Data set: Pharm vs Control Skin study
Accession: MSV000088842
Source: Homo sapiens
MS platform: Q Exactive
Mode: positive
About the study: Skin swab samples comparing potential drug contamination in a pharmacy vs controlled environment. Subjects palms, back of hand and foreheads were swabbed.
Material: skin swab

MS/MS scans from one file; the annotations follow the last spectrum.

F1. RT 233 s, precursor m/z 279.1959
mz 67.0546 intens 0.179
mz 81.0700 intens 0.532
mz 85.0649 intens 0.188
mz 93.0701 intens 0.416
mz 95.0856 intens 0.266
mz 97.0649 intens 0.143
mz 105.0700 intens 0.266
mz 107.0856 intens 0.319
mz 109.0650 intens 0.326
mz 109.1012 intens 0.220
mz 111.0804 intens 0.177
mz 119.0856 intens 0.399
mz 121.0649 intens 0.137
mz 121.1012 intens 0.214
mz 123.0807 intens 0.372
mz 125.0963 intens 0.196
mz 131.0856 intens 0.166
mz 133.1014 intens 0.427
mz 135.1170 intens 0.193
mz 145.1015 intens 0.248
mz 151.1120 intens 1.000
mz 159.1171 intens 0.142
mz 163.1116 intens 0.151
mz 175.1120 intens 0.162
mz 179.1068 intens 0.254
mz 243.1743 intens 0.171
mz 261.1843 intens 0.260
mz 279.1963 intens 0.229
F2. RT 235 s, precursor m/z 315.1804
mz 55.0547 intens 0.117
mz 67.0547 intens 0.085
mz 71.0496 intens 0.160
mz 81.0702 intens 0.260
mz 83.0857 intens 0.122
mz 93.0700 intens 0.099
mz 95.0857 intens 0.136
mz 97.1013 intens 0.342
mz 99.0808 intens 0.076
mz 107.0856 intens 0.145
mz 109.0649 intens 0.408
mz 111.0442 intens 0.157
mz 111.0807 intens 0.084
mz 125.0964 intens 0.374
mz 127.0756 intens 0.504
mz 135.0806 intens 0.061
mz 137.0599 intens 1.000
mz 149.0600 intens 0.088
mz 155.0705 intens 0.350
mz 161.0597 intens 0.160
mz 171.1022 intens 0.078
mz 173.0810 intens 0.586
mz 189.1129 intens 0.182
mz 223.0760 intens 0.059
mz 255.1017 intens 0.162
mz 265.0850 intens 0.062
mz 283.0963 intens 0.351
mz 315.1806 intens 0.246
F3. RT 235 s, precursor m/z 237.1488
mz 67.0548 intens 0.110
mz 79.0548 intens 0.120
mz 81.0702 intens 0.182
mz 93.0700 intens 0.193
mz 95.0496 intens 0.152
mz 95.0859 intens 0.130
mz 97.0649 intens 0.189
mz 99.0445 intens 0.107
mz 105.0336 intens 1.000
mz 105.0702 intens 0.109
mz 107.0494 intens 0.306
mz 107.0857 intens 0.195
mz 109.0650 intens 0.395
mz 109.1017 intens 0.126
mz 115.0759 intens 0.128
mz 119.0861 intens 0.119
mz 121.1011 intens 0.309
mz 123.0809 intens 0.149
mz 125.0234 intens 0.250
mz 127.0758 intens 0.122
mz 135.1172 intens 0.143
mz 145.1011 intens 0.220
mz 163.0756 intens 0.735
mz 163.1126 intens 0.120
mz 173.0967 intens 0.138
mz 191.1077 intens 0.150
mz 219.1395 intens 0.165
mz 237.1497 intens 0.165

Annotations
F1 (279.1959): Ion formula C17H27O3+; adduct and structure open.
F2 (315.1804): Ion formula C16H27O6+; adduct and structure open. Confidence 0.93.
F3 (237.1488): Fragment formulas: 163.0756 C10H11O2+, 121.1011 C9H13+, 109.0650 C7H9O+, 105.0336 C7H5O+. Ion formula C14H21O3+; adduct and structure open. Confidence 1.00.
